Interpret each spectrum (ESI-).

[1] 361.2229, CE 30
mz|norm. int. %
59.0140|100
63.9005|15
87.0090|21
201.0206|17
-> The ion is C18H33O7-. (p = 0.97). Retention time: 381 s.
Fragment ions: 59.0140 C2H3O2-; 87.0090 C3H3O3-

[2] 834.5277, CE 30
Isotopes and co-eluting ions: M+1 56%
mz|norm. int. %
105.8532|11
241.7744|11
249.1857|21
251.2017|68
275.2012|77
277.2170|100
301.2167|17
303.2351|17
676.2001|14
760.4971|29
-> C46H77NO10P-; most likely C44H74NO8P as [M+CH3COO]-. No structure assigned. Likely class: Glycerophospholipids. (p = 0.95). Retention time: 381 s.
Fragment ions: 249.1857 C16H25O2-; 251.2017 C16H27O2-; 275.2012 C18H27O2-; 277.2170 C18H29O2-; 301.2167 C20H29O2-

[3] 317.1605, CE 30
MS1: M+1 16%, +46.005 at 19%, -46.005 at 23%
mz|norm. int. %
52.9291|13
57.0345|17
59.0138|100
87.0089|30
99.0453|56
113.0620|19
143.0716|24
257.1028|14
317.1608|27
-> The ion is C15H25O7-. (p = 0.92). Retention time: 382 s.
Fragment ions: 57.0345 C3H5O-; 59.0138 C2H3O2-; 87.0089 C3H3O3-; 99.0453 C5H7O2-; 143.0716 C7H11O3-; 257.1028 C12H17O6- (loss of C3H8O); 317.1608 precursor

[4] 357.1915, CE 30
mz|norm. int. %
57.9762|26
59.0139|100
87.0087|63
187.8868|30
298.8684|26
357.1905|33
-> The ion is C18H29O7-. (p = 0.91). Retention time: 382 s.
Fragment ions: 59.0139 C2H3O2-; 87.0087 C3H3O3-; 357.1905 precursor

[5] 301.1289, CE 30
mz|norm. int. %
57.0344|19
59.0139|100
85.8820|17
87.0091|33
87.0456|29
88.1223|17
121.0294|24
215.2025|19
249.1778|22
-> The ion is C14H21O7-. (p = 0.95). Retention time: 382 s.
Fragment ions: 57.0344 C3H5O-; 59.0139 C2H3O2-; 87.0091 C3H3O3-; 87.0456 C4H7O2-; 121.0294 C7H5O2-

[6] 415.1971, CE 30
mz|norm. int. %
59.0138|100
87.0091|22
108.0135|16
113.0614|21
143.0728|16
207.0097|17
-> The ion is C20H31O9-. (p = 0.98). Retention time: 382 s.
Fragment ions: 59.0138 C2H3O2-; 87.0091 C3H3O3-; 113.0614 C6H9O2-

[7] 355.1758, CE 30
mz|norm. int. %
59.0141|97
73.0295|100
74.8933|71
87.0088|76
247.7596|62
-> The ion is C18H27O7-. (p = 0.90). Retention time: 383 s.
Fragment ions: 59.0141 C2H3O2-; 73.0295 C3H5O2-; 87.0088 C3H3O3-

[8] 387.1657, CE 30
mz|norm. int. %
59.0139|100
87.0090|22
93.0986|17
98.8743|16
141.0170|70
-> The ion is C18H27O9-. (p = 0.90). Retention time: 383 s.
Fragment ions: 59.0139 C2H3O2-; 87.0090 C3H3O3-

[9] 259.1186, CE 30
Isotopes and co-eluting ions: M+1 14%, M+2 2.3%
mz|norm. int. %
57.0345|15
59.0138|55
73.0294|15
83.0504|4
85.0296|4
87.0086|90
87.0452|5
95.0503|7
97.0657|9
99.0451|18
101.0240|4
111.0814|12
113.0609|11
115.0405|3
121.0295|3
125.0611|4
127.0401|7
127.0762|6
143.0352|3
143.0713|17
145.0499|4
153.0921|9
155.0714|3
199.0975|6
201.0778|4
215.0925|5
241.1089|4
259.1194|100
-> The ion is C12H19O6-. (p = 1.00). Retention time: 383 s.
Fragment ions: 57.0345 C3H5O-; 59.0138 C2H3O2-; 73.0294 C3H5O2-; 83.0504 C5H7O-; 85.0296 C4H5O2-; 87.0086 C3H3O3-; 87.0452 C4H7O2-; 95.0503 C6H7O-; 97.0657 C6H9O-; 99.0451 C5H7O2-; 101.0240 C4H5O3-; 111.0814 C7H11O-; 113.0609 C6H9O2-; 127.0401 C6H7O3-; 127.0762 C7H11O2-; 143.0713 C7H11O3-; 145.0499 C6H9O4-; 153.0921 C9H13O2-; 199.0975 C10H15O4- (loss of C2H4O2); 201.0778 C9H13O5- (loss of C3H6O); 215.0925 C10H15O5- (loss of C2H4O); 241.1089 C12H17O5- (loss of H2O); 259.1194 precursor

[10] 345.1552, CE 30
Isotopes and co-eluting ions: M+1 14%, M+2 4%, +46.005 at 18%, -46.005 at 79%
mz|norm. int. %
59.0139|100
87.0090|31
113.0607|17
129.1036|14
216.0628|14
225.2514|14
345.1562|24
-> The ion is C16H25O8-. (p = 0.97). Retention time: 383 s.
Fragment ions: 59.0139 C2H3O2-; 87.0090 C3H3O3-; 113.0607 C6H9O2-; 345.1562 precursor

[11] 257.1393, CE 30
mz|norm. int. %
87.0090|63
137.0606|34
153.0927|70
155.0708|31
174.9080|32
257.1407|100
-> The ion is C13H21O5-. (p = 0.94). Retention time: 384 s.
Fragment ions: 87.0090 C3H3O3-; 137.0606 C8H9O2-; 153.0927 C9H13O2-; 155.0708 C8H11O3-; 257.1407 precursor

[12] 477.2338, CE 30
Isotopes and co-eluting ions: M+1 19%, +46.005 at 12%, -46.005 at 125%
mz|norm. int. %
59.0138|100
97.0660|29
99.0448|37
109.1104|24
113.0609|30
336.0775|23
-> Tentative composition C22H37O11-. (p = 0.62). Retention time: 384 s.
Fragment ions: 59.0138 C2H3O2-; 97.0660 C6H9O-; 99.0448 C5H7O2-; 113.0609 C6H9O2-

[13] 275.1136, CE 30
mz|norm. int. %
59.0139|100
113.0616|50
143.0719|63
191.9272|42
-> The ion is C12H19O7-. (p = 0.93). Retention time: 384 s.
Fragment ions: 59.0139 C2H3O2-; 113.0616 C6H9O2-; 143.0719 C7H11O3-

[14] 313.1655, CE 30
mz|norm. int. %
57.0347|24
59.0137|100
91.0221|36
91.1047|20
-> The ion is C16H25O6-. (p = 0.90). Retention time: 384 s.
Fragment ions: 57.0347 C3H5O-; 59.0137 C2H3O2-

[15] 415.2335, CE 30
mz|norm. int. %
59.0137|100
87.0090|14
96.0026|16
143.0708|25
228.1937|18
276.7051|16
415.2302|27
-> The ion is C21H35O8-. (p = 0.98). Retention time: 384 s.
Fragment ions: 59.0137 C2H3O2-; 87.0090 C3H3O3-; 143.0708 C7H11O3-; 415.2302 precursor

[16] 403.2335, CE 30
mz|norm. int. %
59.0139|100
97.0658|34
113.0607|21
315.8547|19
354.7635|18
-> The ion is C20H35O8-. (p = 0.92). Retention time: 384 s.
Fragment ions: 59.0139 C2H3O2-; 97.0658 C6H9O-; 113.0607 C6H9O2-

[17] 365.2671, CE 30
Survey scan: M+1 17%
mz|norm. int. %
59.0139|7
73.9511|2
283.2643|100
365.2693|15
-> The ion is C20H38NaO4-. This ion alone may not settle the call. (p = 0.95). Retention time: 385 s.
Fragment ions: 59.0139 C2H3O2-; 283.2643 C18H35O2- (loss of C2H3NaO2); 365.2693 precursor

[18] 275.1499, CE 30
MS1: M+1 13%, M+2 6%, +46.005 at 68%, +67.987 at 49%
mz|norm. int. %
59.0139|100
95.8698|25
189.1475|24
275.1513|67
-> The ion is C13H23O6-. (p = 0.91). Retention time: 385 s.
Fragment ions: 59.0139 C2H3O2-; 275.1513 precursor

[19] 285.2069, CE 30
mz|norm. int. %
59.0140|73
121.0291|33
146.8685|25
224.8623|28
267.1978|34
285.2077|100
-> The ion is C16H29O4-. (p = 0.99). Retention time: 385 s.
Fragment ions: 59.0140 C2H3O2-; 121.0291 C7H5O2-; 285.2077 precursor

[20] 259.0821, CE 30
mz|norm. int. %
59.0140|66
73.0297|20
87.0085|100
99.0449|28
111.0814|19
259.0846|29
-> The ion is C11H15O7-. (p = 0.99). Retention time: 386 s.
Fragment ions: 59.0140 C2H3O2-; 73.0297 C3H5O2-; 87.0085 C3H3O3-; 99.0449 C5H7O2-; 111.0814 C7H11O-; 259.0846 precursor

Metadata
Organism: Caenorhabditis elegans
Acquired on: Thermo Orbitrap ID-X Tribrid
Preparation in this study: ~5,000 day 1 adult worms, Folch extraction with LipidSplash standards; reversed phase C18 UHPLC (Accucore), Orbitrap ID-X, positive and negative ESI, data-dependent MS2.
Sample metadata: time: day 1 adult; material: whole worms (day 1 adults); genotype: osm-8(dr170) mutant; method: negative mode lipidomics, C18; medium: NGM plates with OP50, 51 mM NaCl
Dataset: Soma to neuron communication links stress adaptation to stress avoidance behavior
